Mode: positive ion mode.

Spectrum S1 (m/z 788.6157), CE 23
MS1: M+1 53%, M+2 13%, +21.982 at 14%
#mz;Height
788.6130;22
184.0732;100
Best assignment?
[M+H]+ of PC 36:1, C44H86NO8P. Retention time: 8.9 min.
Peaks:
- 788.6130 C44H87NO8P+ precursor
- 184.0732 C5H15NO4P+

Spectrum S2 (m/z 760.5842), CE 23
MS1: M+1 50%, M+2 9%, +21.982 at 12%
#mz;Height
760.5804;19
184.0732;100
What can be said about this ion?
phosphatidylcholine; PC 34:1; C42H82NO8P; [M+H]+. Sum composition; the individual chains are not resolved. Retention time: 8.9 min.
Peaks:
- 760.5804 C42H83NO8P+ precursor
- 184.0732 C5H15NO4P+

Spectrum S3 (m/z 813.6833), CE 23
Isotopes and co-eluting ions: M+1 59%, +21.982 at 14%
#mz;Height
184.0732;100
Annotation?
Lipid: SM 42:2;O2 (C47H93N2O6P, [M+H]+). Retention time: 8.9 min.
Peaks:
- 184.0732 C5H15NO4P+

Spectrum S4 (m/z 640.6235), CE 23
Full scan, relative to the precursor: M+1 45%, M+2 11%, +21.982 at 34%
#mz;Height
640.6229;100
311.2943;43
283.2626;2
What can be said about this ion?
Tentative composition C40H82NO4+. Retention time: 9.0 min.
Peaks:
- 640.6229 C40H82NO4+ precursor
- 311.2943 C20H39O2+

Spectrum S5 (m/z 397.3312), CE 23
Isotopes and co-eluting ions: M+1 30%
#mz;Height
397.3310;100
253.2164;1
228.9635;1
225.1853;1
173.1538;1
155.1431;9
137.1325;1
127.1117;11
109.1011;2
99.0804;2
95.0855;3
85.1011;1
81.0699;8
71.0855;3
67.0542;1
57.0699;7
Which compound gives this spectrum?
Ion formula C24H45O4+; adduct and structure open. Class: Fatty Acyls. Possibly formed in the source. Retention time: 9.0 min.
Peaks:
- 397.3310 C24H45O4+ precursor
- 253.2164 C16H29O2+ (C8H16O2 lost)
- 225.1853 C14H25O2+ (C10H20O2 lost)
- 173.1538 C10H21O2+
- 155.1431 C10H19O+
- 137.1325 C10H17+
- 127.1117 C8H15O+
- 109.1011 C8H13+
- 99.0804 C6H11O+
- 95.0855 C7H11+
- 85.1011 C6H13+
- 81.0699 C6H9+
- 71.0855 C5H11+
- 67.0542 C5H7+
- 57.0699 C4H9+

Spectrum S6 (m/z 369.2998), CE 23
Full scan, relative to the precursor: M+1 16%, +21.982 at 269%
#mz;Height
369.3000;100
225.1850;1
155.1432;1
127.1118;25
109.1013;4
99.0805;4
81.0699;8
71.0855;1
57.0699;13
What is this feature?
Ion formula C22H41O4+; adduct and structure open. Class: Fatty Acyls. Possibly formed in the source. Retention time: 9.0 min.
Peaks:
- 369.3000 C22H41O4+ precursor
- 225.1850 C14H25O2+ (C8H16O2 lost)
- 155.1432 C10H19O+
- 127.1118 C8H15O+
- 109.1013 C8H13+
- 99.0805 C6H11O+
- 81.0699 C6H9+
- 71.0855 C5H11+
- 57.0699 C4H9+

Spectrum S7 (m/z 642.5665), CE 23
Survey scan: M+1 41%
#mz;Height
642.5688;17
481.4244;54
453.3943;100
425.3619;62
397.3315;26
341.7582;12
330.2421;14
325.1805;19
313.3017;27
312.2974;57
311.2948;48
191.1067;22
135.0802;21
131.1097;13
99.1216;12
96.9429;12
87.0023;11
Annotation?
Tentative composition C38H76NO6+. Retention time: 9.0 min.
Peaks:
- 642.5688 C38H76NO6+ precursor
- 481.4244 C30H57O4+ (C8H19NO2 lost)
- 453.3943 C28H53O4+ (C10H23NO2 lost)
- 425.3619 C26H49O4+
- 397.3315 C24H45O4+
- 330.2421 C21H32NO2+
- 311.2948 C20H39O2+
- 191.1067 C12H15O2+
- 135.0802 C9H11O+

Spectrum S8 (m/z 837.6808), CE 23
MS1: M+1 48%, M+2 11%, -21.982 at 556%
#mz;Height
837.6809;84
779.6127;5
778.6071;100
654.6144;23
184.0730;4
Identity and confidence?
Likely formula C47H95N2O6P ([M+Na]+, ion C47H95N2NaO6P+). Class: Sphingolipids. Retention time: 9.0 min.
Peaks:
- 837.6809 C47H95N2NaO6P+ precursor
- 778.6071 C44H86NNaO6P+ (C3H9N lost)
- 654.6144 C42H81NNaO2+ (C5H14NO4P lost)

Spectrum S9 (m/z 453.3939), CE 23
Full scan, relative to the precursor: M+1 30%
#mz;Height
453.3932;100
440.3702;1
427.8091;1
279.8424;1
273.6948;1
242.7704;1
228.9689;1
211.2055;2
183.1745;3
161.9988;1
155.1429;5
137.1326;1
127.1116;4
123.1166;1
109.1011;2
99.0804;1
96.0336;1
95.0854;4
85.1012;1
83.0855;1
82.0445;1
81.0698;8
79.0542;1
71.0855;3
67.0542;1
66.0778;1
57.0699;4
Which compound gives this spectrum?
Ion formula C28H53O4+; adduct and structure open. Possibly formed in the source. Retention time: 9.0 min.
Peaks:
- 453.3932 C28H53O4+ precursor
- 211.2055 C14H27O+
- 183.1745 C12H23O+
- 155.1429 C10H19O+
- 137.1326 C10H17+
- 127.1116 C8H15O+
- 123.1166 C9H15+
- 109.1011 C8H13+
- 99.0804 C6H11O+
- 95.0854 C7H11+
- 85.1012 C6H13+
- 83.0855 C6H11+
- 81.0698 C6H9+
- 79.0542 C6H7+
- 71.0855 C5H11+
- 67.0542 C5H7+
- 57.0699 C4H9+

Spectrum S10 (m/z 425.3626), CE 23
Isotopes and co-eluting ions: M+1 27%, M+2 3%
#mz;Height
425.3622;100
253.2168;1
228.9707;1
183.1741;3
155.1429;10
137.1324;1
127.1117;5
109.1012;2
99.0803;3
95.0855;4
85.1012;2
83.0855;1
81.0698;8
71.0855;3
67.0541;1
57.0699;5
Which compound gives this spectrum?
Ion formula C26H49O4+; adduct and structure open. Retention time: 9.0 min.
Peaks:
- 425.3622 C26H49O4+ precursor
- 253.2168 C16H29O2+ (C10H20O2 lost)
- 183.1741 C12H23O+
- 155.1429 C10H19O+
- 137.1324 C10H17+
- 127.1117 C8H15O+
- 109.1012 C8H13+
- 99.0803 C6H11O+
- 95.0855 C7H11+
- 85.1012 C6H13+
- 83.0855 C6H11+
- 81.0698 C6H9+
- 71.0855 C5H11+
- 67.0541 C5H7+
- 57.0699 C4H9+

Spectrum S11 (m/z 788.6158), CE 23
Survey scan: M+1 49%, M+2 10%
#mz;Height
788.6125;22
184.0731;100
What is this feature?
Level 3: PC 36:1 | C44H86NO8P | [M+H]+. Retention time: 9.0 min.
Peaks:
- 788.6125 C44H87NO8P+ precursor
- 184.0731 C5H15NO4P+

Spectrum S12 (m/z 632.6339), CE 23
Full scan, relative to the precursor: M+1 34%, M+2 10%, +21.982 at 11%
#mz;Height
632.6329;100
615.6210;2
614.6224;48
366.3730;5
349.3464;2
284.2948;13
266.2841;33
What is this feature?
Ion formula C42H82NO2+; adduct and structure open. Retention time: 9.0 min.
Peaks:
- 632.6329 C42H82NO2+ precursor
- 614.6224 C42H80NO+ (H2O lost)
- 366.3730 C24H48NO+
- 284.2948 C18H38NO+
- 266.2841 C18H36N+

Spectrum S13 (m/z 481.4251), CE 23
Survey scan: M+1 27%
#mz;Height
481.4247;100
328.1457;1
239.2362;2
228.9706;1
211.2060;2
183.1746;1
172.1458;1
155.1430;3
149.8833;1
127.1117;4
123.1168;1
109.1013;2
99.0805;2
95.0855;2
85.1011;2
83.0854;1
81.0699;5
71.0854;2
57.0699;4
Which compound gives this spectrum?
Ion formula C30H57O4+; adduct and structure open. Class: Glycerolipids. Possibly formed in the source. Retention time: 9.0 min.
Peaks:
- 481.4247 C30H57O4+ precursor
- 239.2362 C16H31O+
- 211.2060 C14H27O+
- 183.1746 C12H23O+
- 155.1430 C10H19O+
- 127.1117 C8H15O+
- 123.1168 C9H15+
- 109.1013 C8H13+
- 99.0805 C6H11O+
- 95.0855 C7H11+
- 85.1011 C6H13+
- 83.0854 C6H11+
- 81.0699 C6H9+
- 71.0854 C5H11+
- 57.0699 C4H9+

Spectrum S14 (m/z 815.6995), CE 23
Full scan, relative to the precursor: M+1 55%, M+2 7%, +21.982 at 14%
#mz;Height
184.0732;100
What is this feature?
Likely formula C47H95N2O6P ([M+H]+, ion C47H96N2O6P+). Class: Sphingolipids. Retention time: 9.1 min.
Peaks:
- 184.0732 C5H15NO4P+

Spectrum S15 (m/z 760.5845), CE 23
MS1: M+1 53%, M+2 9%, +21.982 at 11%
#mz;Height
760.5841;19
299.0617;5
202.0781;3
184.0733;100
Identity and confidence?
phosphatidylcholine; PC 34:1; C42H82NO8P; [M+H]+. Only the total of carbons and double bonds is known. Retention time: 9.1 min.
Peaks:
- 760.5841 C42H83NO8P+ precursor
- 184.0733 C5H15NO4P+

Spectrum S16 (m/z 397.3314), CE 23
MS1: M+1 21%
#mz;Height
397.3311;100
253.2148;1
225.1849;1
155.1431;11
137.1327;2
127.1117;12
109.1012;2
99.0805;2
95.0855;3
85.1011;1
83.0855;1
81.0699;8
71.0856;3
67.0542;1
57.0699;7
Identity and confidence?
Ion formula C24H45O4+; adduct and structure open. Class: Fatty Acyls. Possibly formed in the source. Retention time: 9.2 min.
Peaks:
- 397.3311 C24H45O4+ precursor
- 225.1849 C14H25O2+ (C10H20O2 lost)
- 155.1431 C10H19O+
- 137.1327 C10H17+
- 127.1117 C8H15O+
- 109.1012 C8H13+
- 99.0805 C6H11O+
- 95.0855 C7H11+
- 85.1011 C6H13+
- 83.0855 C6H11+
- 81.0699 C6H9+
- 71.0856 C5H11+
- 67.0542 C5H7+
- 57.0699 C4H9+

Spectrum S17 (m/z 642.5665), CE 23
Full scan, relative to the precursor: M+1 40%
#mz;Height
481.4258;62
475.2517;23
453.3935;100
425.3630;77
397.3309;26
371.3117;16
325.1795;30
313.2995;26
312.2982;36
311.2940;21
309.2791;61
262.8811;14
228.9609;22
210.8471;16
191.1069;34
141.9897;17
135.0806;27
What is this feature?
Tentative composition C38H76NO6+. Retention time: 9.2 min.
Peaks:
- 481.4258 C30H57O4+ (C8H19NO2 lost)
- 453.3935 C28H53O4+ (C10H23NO2 lost)
- 425.3630 C26H49O4+
- 397.3309 C24H45O4+
- 311.2940 C20H39O2+
- 309.2791 C20H37O2+
- 191.1069 C12H15O2+
- 135.0806 C9H11O+

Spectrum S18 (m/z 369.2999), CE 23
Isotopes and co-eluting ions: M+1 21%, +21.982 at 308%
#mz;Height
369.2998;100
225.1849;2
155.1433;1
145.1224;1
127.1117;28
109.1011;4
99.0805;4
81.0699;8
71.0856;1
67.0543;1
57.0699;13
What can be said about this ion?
Ion formula C22H41O4+; adduct and structure open. Class: Fatty Acyls. Possibly formed in the source. Retention time: 9.2 min.
Peaks:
- 369.2998 C22H41O4+ precursor
- 225.1849 C14H25O2+ (C8H16O2 lost)
- 155.1433 C10H19O+
- 127.1117 C8H15O+
- 109.1011 C8H13+
- 99.0805 C6H11O+
- 81.0699 C6H9+
- 57.0699 C4H9+

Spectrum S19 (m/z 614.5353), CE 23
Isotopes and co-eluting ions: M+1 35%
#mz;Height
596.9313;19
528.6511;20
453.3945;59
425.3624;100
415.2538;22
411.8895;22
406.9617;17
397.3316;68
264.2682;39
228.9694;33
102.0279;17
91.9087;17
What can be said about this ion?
Ion formula C36H72NO6+; adduct and structure open. Class: Glycerolipids. Retention time: 9.2 min.
Peaks:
- 453.3945 C28H53O4+ (C8H19NO2 lost)
- 425.3624 C26H49O4+ (C10H23NO2 lost)
- 397.3316 C24H45O4+
- 264.2682 C18H34N+

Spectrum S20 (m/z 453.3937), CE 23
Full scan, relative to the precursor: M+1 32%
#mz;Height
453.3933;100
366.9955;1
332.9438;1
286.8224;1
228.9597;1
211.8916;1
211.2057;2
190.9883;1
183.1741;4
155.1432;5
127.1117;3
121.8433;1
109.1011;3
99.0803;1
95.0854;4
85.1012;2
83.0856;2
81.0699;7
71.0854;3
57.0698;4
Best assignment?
Ion formula C28H53O4+; adduct and structure open. Possibly formed in the source. Retention time: 9.2 min.
Peaks:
- 453.3933 C28H53O4+ precursor
- 211.2057 C14H27O+
- 183.1741 C12H23O+
- 155.1432 C10H19O+
- 127.1117 C8H15O+
- 109.1011 C8H13+
- 99.0803 C6H11O+
- 95.0854 C7H11+
- 85.1012 C6H13+
- 83.0856 C6H11+
- 81.0699 C6H9+
- 71.0854 C5H11+
- 57.0698 C4H9+

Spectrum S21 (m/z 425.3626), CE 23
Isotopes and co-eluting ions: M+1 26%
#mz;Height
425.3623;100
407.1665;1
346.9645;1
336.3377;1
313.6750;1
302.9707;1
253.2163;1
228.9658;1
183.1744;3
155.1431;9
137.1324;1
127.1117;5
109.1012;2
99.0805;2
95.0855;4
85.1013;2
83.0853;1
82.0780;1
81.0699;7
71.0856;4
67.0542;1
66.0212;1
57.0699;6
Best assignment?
Ion formula C26H49O4+; adduct and structure open. Possibly formed in the source. Retention time: 9.2 min.
Peaks:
- 425.3623 C26H49O4+ precursor
- 253.2163 C16H29O2+ (C10H20O2 lost)
- 183.1744 C12H23O+
- 155.1431 C10H19O+
- 137.1324 C10H17+
- 127.1117 C8H15O+
- 109.1012 C8H13+
- 99.0805 C6H11O+
- 95.0855 C7H11+
- 85.1013 C6H13+
- 83.0853 C6H11+
- 81.0699 C6H9+
- 71.0856 C5H11+
- 67.0542 C5H7+
- 57.0699 C4H9+

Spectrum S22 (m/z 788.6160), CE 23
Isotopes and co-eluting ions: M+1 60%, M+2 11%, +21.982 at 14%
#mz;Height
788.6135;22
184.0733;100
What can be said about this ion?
[M+H]+ of PC 36:1, C44H86NO8P. Retention time: 9.2 min.
Peaks:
- 788.6135 C44H87NO8P+ precursor
- 184.0733 C5H15NO4P+

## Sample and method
Sample origin: Homo sapiens
Acquired on: Thermo Orbitrap Exploris 240
This injection: material: cultured fibroblast cells; treatment: HCMV infection (TB40/E-GFP); time: 48 hours post infection; strain: HFF-hTERT fibroblasts; sample source: Primary human fibroblast cells (HFF)
Data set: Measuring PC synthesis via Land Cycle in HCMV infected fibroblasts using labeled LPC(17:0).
